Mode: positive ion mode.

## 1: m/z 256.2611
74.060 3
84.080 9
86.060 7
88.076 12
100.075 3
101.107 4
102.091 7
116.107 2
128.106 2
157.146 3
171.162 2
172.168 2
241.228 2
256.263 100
Likely formula C16H33NO ([M+H]+, ion C16H34NO+). Class: Fatty Acyls. Estimated probability 1.00. RT = 14.4 min.
Structure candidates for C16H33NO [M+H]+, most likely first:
- 0.30 Palmitamide, CCCCCCCCCCCCCCCC(N)=O
- 0.08 N-hexyldecanamide, CCCCCCCCCC(=O)NCCCCCC
- 0.04 amylamine-C11:0, CCCCCCCCCCC(=O)NCCCCC
- 0.58 other
Assigned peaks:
- 256.263 = C16H34NO+ (precursor)
- 172.168 = C10H22NO+ loss of C6H12
- 128.106 = C7H14NO+ loss of C9H20
- 116.107 = C6H14NO+ loss of C10H20
- 102.091 = C5H12NO+ loss of C11H22
- 100.075 = C5H10NO+ loss of C11H24
- 88.076 = C4H10NO+ loss of C12H24
- 86.060 = C4H8NO+ loss of C12H26
- 84.080 = C5H10N+ loss of C11H24O
- 74.060 = C3H8NO+ loss of C13H26

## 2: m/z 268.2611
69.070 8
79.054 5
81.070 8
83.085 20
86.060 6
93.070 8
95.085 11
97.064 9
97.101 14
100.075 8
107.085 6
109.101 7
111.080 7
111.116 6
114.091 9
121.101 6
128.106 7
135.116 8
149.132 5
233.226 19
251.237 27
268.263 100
Ion formula C17H34NO+; adduct and structure open. Estimated probability 0.99. RT = 14.1 min.
Assigned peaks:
- 268.263 = C17H34NO+ (precursor)
- 251.237 = C17H31O+ loss of NH3
- 233.226 = C17H29+ loss of H2O + NH3
- 135.116 = C10H15+ loss of C7H19NO
- 128.106 = C7H14NO+ loss of C10H20
- 121.101 = C9H13+ loss of C8H21NO
- 114.091 = C6H12NO+ loss of C11H22
- 111.116 = C8H15+ loss of C9H19NO
- 111.080 = C7H11O+ loss of C10H23N
- 109.101 = C8H13+ loss of C9H21NO
- 107.085 = C8H11+ loss of C9H23NO
- 100.075 = C5H10NO+ loss of C12H24
- 97.101 = C7H13+ loss of C10H21NO
- 97.064 = C6H9O+ loss of C11H25N
- 95.085 = C7H11+ loss of C10H23NO
- 93.070 = C7H9+ loss of C10H25NO
- 86.060 = C4H8NO+ loss of C13H26
- 83.085 = C6H11+ loss of C11H23NO
- 81.070 = C6H9+ loss of C11H25NO
- 79.054 = C6H7+ loss of C11H27NO
- 69.070 = C5H9+ loss of C12H25NO

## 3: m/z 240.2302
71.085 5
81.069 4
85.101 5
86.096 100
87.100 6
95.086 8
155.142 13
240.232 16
Ion formula C15H30NO+; adduct and structure open. Class: Fatty Acyls. Estimated probability 1.00. RT = 13.0 min.
Assigned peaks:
- 240.232 = C15H30NO+ (precursor)
- 155.142 = C10H19O+ loss of C5H11N
- 95.086 = C7H11+ loss of C8H19NO
- 86.096 = C5H12N+ loss of C10H18O
- 85.101 = C6H13+ loss of C9H17NO
- 81.069 = C6H9+ loss of C9H21NO
- 71.085 = C5H11+ loss of C10H19NO

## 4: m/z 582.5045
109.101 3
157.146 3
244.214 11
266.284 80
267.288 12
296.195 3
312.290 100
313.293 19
Ion formula C35H68NO5+; adduct and structure open. Estimated probability 0.94. RT = 11.8 min.
Assigned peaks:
- 312.290 = C19H38NO2+
- 266.284 = C18H36N+

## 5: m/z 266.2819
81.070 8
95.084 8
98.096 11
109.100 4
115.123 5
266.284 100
Ion formula C18H36N+; adduct and structure open. Estimated probability 1.00. RT = 11.9 min.
Assigned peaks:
- 266.284 = C18H36N+ (precursor)
- 109.100 = C8H13+ loss of C10H23N
- 98.096 = C6H12N+ loss of C12H24
- 95.084 = C7H11+ loss of C11H25N
- 81.070 = C6H9+ loss of C12H27N

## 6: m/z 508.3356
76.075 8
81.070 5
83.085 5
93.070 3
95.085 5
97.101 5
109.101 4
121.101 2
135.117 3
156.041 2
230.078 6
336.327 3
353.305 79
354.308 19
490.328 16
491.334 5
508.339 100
Likely formula C25H50NO7P ([M+H]+, ion C25H51NO7P+). Class: Glycerophospholipids. Estimated probability 0.80. RT = 12.8 min.
Structure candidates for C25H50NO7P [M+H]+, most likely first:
- 0.15 CCCCCCCCCC=CCCCCCCCC(=O)OCC(O)COP(=O)(O)OCCNC (in silico)
- 0.04 CCCCCCC1CC1CCCCCCCCCC(=O)OCC(O)COP(=O)(O)OCCNC (in silico)
- 0.81 other
Assigned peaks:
- 508.339 = C25H51NO7P+ (precursor)
- 490.328 = C25H49NO6P+ loss of H2O
- 353.305 = C22H41O3+ loss of C3H10NO4P
- 230.078 = C6H17NO6P+
- 109.101 = C8H13+
- 97.101 = C7H13+
- 95.085 = C7H11+
- 83.085 = C6H11+
- 81.070 = C6H9+
- 76.075 = C3H10NO+

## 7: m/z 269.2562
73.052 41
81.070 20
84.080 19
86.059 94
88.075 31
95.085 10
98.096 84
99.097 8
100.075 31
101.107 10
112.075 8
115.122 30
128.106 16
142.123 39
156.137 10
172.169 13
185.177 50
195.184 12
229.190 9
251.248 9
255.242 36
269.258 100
Ion formula C16H33N2O+; adduct and structure open. Estimated probability 0.93. RT = 12.0 min.
Assigned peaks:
- 269.258 = C16H33N2O+ (precursor)
- 255.242 = C15H31N2O+ loss of CH2
- 251.248 = C16H31N2+ loss of H2O
- 195.184 = C12H23N2+ loss of C4H10O
- 172.169 = C10H22NO+ loss of C6H11N
- 142.123 = C8H16NO+ loss of C8H17N
- 128.106 = C7H14NO+ loss of C9H19N
- 115.122 = C6H15N2+ loss of C10H18O
- 112.075 = C6H10NO+ loss of C10H23N
- 101.107 = C5H13N2+ loss of C11H20O
- 100.075 = C5H10NO+ loss of C11H23N
- 98.096 = C6H12N+ loss of C10H21NO
- 95.085 = C7H11+ loss of C9H22N2O
- 88.075 = C4H10NO+ loss of C12H23N
- 86.059 = C4H8NO+ loss of C12H25N
- 84.080 = C5H10N+ loss of C11H23NO
- 81.070 = C6H9+ loss of C10H24N2O

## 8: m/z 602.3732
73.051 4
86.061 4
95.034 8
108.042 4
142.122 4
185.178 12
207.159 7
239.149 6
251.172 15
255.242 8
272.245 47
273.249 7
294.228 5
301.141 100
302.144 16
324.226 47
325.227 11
Unknown. RT = 12.7 min

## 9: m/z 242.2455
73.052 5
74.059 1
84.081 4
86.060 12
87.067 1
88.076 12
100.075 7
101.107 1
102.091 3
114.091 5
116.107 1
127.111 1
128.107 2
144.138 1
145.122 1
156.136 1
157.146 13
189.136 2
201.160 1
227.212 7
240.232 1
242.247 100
Likely formula C15H31NO ([M+H]+, ion C15H32NO+). Class: Fatty Acyls. Estimated probability 0.97. RT = 13.6 min.
Assigned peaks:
- 242.247 = C15H32NO+ (precursor)
- 144.138 = C8H18NO+ loss of C7H14
- 128.107 = C7H14NO+ loss of C8H18
- 127.111 = C8H15O+ loss of C7H17N
- 116.107 = C6H14NO+ loss of C9H18
- 114.091 = C6H12NO+ loss of C9H20
- 102.091 = C5H12NO+ loss of C10H20
- 100.075 = C5H10NO+ loss of C10H22
- 88.076 = C4H10NO+ loss of C11H22
- 86.060 = C4H8NO+ loss of C11H24
- 84.081 = C5H10N+ loss of C10H22O
- 74.059 = C3H8NO+ loss of C12H24

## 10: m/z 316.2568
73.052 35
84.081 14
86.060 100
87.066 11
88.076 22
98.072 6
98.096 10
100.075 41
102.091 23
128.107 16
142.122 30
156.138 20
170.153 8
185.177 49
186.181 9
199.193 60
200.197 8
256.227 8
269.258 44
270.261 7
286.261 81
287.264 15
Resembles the [M+H]+ spectrum of Fragin (CCCCCCCC(=O)NCC(C(C)C)[N+]([O-])=NO, m/z 274.2125); the precursor differs by +C3H6. 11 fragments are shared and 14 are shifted. Formula C16H33N3O3, [M+H]+. Suggests C3H6 more (longer chain). The link is tentative. RT = 12.0 min.
Assigned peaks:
- 256.227 = C15H30NO2+ loss of CH4N2O
- 170.153 = C10H20NO+ loss of C6H14N2O2
- 156.138 = C9H18NO+ loss of C7H16N2O2
- 142.122 = C8H16NO+ loss of C8H18N2O2
- 128.107 = C7H14NO+ loss of C9H20N2O2
- 100.075 = C5H10NO+
- 88.076 = C4H10NO+
- 86.060 = C4H8NO+
- 84.081 = C5H10N+

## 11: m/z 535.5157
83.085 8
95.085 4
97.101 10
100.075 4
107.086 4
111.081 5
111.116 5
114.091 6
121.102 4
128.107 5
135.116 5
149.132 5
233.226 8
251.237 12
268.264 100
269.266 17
Ion formula C34H67N2O2+; adduct and structure open. Class: Fatty Acyls. Estimated probability 0.94. RT = 14.2 min.
Assigned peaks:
- 268.264 = C17H34NO+
- 251.237 = C17H31O+
- 233.226 = C17H29+
- 149.132 = C11H17+
- 135.116 = C10H15+
- 128.107 = C7H14NO+
- 114.091 = C6H12NO+
- 111.116 = C8H15+
- 111.081 = C7H11O+
- 97.101 = C7H13+
- 83.085 = C6H11+

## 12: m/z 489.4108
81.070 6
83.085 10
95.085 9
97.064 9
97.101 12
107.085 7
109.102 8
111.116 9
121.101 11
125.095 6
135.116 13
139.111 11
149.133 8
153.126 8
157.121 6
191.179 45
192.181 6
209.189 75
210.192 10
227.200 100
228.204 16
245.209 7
Ion formula C28H57O6+; adduct and structure open. Class: Fatty Acyls. Estimated probability 1.00. RT = 11.7 min.
Assigned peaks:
- 227.200 = C14H27O2+
- 209.189 = C14H25O+
- 191.179 = C14H23+
- 157.121 = C9H17O2+
- 153.126 = C10H17O+
- 149.133 = C11H17+
- 139.111 = C9H15O+
- 135.116 = C10H15+
- 121.101 = C9H13+
- 111.116 = C8H15+
- 107.085 = C8H11+
- 97.101 = C7H13+
- 97.064 = C6H9O+
- 95.085 = C7H11+
- 83.085 = C6H11+
- 81.070 = C6H9+

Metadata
Organism or sample type: Burkholderia
Acquired on: impact
Genotype: wild type
Medium: LB
Strain: Burkholderia cenocepacia K56-2
Extract: ethyl acetate
Time: 48 h
Project: Burkholderia trimethoprim LB
